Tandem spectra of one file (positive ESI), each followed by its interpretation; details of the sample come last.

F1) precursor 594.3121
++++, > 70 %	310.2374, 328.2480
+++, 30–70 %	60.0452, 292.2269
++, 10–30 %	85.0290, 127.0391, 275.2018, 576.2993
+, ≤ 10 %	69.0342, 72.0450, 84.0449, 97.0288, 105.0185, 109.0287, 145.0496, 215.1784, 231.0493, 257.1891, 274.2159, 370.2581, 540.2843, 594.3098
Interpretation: Composition C27H48NO13+; not identified further. Confidence 1.00. Eluted at 314 s.

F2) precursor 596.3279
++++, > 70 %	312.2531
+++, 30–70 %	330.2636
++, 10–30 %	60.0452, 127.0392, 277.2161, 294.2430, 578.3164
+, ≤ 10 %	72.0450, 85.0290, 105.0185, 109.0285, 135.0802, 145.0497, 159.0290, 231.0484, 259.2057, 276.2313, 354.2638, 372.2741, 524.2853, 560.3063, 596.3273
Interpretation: Likely formula C27H49NO13 ([M+H]+, ion C27H50NO13+). Confidence 0.99. Eluted at 317 s.

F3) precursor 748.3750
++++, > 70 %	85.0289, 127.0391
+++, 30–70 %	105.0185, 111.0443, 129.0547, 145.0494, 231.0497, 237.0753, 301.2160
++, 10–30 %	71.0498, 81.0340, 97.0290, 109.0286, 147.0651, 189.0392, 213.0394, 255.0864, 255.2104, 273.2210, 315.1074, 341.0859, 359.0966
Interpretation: Likely formula C35H54O16 ([M+NH4]+, ion C35H58NO16+). Likely class: Prenol lipids. Confidence 0.99. Eluted at 318 s.

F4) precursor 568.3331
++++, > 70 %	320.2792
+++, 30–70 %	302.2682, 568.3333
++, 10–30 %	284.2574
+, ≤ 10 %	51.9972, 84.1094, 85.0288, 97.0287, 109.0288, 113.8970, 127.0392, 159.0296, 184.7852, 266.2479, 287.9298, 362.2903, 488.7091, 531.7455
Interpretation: Fragments: 320.2792 C17H38NO4+, 302.2682 C17H36NO3+, 284.2574 C17H34NO2+, 127.0392 C6H7O3+. Likely formula C26H49NO12 ([M+H]+, ion C26H50NO12+). Confidence 0.98. Eluted at 318 s.

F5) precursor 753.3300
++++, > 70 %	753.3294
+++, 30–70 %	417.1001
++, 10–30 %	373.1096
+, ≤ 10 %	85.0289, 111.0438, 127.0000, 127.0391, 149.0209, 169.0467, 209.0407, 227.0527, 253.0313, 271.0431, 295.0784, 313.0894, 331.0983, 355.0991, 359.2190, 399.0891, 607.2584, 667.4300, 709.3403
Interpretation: Likely formula C35H54O16 ([M+Na]+, ion C35H54NaO16+). Likely class: Prenol lipids. Confidence 0.93. Eluted at 318 s.

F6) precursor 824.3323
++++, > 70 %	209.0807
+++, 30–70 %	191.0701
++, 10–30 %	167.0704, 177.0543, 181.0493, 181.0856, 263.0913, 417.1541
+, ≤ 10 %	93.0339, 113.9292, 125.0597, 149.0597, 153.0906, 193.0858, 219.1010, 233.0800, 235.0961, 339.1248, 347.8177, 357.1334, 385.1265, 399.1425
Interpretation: Fragment formulas: 209.0807 C11H13O4+, 191.0701 C11H11O3+, 181.0493 C9H9O4+. Likely formula C39H50O18 ([M+NH4]+, ion C39H54NO18+). Likely class: Lignan glycosides. Confidence 0.98. Eluted at 319 s.
Candidates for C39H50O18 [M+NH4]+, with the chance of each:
  COc1cc(C2OCC3C(c4cc(OC)c(OC(CO)C(O)c5cc(OC)c(OC6OC(CO)C(O)C(O)C6O)c(OC)c5)c(OC)c4)OCC23)cc(OC)c1O (9%)
  COc1cc(C(O)C(CO)Oc2c(OC)cc(C3OCC4C(c5cc(OC)c(OC6OC(CO)C(O)C(O)C6O)c(OC)c5)OCC34)cc2OC)cc(OC)c1O (7%)
  something else (84%)

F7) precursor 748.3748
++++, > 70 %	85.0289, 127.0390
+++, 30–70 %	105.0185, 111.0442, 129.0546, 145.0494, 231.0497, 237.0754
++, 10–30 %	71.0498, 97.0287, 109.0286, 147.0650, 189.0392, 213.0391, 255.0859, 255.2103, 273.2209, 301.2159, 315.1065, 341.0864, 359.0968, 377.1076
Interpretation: Main product ions: 127.0390 C6H7O3+, 85.0289 C4H5O2+. Likely formula C35H54O16 ([M+NH4]+, ion C35H58NO16+). Likely class: Prenol lipids. Confidence 0.99. Eluted at 319 s.

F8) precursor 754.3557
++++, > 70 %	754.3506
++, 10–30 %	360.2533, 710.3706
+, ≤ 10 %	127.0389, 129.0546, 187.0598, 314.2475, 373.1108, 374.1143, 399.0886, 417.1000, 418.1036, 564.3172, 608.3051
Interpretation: No confident match or formula. Eluted at 319 s.

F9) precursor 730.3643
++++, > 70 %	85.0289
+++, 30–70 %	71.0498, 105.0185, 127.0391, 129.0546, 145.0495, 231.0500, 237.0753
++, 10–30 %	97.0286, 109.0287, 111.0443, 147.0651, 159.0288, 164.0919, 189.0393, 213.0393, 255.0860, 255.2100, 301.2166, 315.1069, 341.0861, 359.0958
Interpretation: Likely formula C35H52O15 ([M+NH4]+, ion C35H56NO15+). Likely class: Prenol lipids. Confidence 0.99. Eluted at 319 s.

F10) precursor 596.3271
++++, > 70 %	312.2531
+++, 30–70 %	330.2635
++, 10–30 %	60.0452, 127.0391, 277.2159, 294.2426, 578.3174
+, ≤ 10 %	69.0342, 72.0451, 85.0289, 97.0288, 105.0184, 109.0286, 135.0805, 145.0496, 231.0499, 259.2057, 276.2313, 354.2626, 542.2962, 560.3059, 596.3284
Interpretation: Main product ions: 578.3174 C27H48NO12+, 330.2635 C18H36NO4+, 312.2531 C18H34NO3+, 294.2426 C18H32NO2+, 277.2159 C18H29O2+, 60.0452 C2H6NO+. Composition C27H50NO13+; not identified further. Confidence 0.99. Eluted at 320 s.

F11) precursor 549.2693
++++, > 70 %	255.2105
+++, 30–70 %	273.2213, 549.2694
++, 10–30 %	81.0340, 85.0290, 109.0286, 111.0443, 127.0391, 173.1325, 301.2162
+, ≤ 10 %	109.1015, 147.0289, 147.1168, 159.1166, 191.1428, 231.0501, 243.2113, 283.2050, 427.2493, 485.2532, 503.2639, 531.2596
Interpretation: Tentative composition C29H41O10+. Confidence 0.80. Eluted at 320 s.

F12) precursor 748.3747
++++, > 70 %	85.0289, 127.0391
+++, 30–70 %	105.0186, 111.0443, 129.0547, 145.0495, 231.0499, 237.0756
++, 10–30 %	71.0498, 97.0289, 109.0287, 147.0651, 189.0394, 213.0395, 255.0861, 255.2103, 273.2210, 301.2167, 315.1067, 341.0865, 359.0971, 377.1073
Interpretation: Fragment formulas: 129.0547 C6H9O3+, 127.0391 C6H7O3+, 105.0186 C3H5O4+, 85.0289 C4H5O2+. Likely formula C35H54O16 ([M+NH4]+, ion C35H58NO16+). Likely class: Prenol lipids. Confidence 0.99. Eluted at 320 s.

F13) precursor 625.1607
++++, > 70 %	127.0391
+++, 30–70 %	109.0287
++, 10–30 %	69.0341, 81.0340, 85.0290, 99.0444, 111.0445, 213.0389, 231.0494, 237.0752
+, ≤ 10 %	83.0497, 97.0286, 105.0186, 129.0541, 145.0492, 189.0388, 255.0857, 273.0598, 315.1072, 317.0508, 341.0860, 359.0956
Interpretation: Fragments: 231.0494 C9H11O7+, 127.0391 C6H7O3+, 109.0287 C6H5O2+. Likely formula C24H32O19 ([M+H]+, ion C24H33O19+). Confidence 0.81. Eluted at 320 s.

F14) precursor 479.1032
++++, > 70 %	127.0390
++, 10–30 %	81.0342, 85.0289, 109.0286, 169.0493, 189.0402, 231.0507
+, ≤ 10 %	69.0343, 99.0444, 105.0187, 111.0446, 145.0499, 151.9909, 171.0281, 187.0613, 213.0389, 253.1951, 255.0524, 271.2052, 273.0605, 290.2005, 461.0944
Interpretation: Main product ions: 127.0390 C6H7O3+, 109.0286 C6H5O2+. Tentative composition C18H23O15+. Confidence 0.77. Eluted at 321 s.

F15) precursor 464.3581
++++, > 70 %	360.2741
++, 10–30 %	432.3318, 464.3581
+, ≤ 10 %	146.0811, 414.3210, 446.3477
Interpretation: Main product ions: 432.3318 C23H46NO6+, 360.2741 C19H38NO5+. Level 4: C24H49NO7 | [M+H]+. Eluted at 321 s.

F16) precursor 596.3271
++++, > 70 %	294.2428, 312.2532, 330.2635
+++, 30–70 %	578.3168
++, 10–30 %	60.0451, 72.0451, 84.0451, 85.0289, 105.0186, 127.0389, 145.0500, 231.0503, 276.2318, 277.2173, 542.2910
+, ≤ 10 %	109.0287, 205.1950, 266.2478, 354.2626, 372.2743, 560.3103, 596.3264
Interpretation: Assigned ions: 578.3168 C27H48NO12+, 330.2635 C18H36NO4+, 312.2532 C18H34NO3+, 294.2428 C18H32NO2+, 127.0389 C6H7O3+, 72.0451 C3H6NO+. Composition C27H50NO13+; not identified further. Confidence 0.99. Eluted at 321 s.

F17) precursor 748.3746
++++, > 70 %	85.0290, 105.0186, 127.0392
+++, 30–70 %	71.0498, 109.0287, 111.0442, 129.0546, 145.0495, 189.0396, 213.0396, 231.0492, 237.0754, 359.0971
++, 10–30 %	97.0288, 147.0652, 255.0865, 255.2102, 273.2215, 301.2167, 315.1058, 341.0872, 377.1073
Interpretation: Composition C35H58NO16+; not identified further. Likely class: Prenol lipids. Confidence 0.99. Eluted at 321 s.

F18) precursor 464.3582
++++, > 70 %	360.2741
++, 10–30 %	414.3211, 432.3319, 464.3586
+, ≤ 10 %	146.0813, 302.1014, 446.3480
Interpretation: Peaks explained: 432.3319 C23H46NO6+, 360.2741 C19H38NO5+. Level 4: C24H50NO7+. Eluted at 322 s.

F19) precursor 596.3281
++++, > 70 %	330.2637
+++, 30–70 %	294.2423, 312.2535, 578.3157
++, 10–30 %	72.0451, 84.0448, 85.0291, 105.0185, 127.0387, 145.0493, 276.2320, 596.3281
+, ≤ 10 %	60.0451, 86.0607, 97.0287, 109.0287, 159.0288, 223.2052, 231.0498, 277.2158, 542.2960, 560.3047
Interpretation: Composition C27H50NO13+; not identified further. Confidence 0.99. Eluted at 322 s.

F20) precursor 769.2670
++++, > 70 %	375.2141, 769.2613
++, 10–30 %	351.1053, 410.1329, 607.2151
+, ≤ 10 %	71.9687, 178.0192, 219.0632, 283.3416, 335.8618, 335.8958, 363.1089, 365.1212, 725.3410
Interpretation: Unknown. Eluted at 323 s.

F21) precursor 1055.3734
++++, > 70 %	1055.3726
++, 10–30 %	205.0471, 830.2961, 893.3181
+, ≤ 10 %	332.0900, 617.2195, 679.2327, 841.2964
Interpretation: Unassigned. Eluted at 324 s.

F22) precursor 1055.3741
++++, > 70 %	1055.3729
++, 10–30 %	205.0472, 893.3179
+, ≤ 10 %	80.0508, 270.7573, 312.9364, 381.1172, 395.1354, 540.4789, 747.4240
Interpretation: Unknown. Eluted at 325 s.

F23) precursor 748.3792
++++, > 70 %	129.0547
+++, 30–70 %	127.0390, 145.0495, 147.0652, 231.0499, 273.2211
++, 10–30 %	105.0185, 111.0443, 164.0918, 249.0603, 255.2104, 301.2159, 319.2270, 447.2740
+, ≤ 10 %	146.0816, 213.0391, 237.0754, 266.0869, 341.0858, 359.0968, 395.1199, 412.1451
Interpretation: Fragments: 145.0495 C6H9O4+, 129.0547 C6H9O3+. Composition C35H58NO16+; not identified further. Likely class: Prenol lipids. Confidence 0.98. Eluted at 325 s.

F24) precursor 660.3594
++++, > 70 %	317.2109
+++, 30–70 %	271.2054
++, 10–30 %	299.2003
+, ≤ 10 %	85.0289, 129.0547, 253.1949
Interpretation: Peaks explained: 317.2109 C20H29O3+, 299.2003 C20H27O2+, 271.2054 C19H27O+. Likely formula C32H50O13 ([M+NH4]+, ion C32H54NO13+). Likely class: Prenol lipids. Confidence 0.99. Eluted at 325 s.

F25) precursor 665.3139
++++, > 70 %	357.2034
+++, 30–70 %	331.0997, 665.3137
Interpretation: Composition C32H50NaO13+; not identified further. Confidence 0.97. Eluted at 325 s.

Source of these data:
Organism or sample type: Stokesia
Acquired on: Orbitrap Fusion
Study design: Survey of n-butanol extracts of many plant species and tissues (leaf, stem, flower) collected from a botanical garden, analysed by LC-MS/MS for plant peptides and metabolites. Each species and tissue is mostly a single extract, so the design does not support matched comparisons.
Setting: botanical garden, adult live plants
Material: stem
Data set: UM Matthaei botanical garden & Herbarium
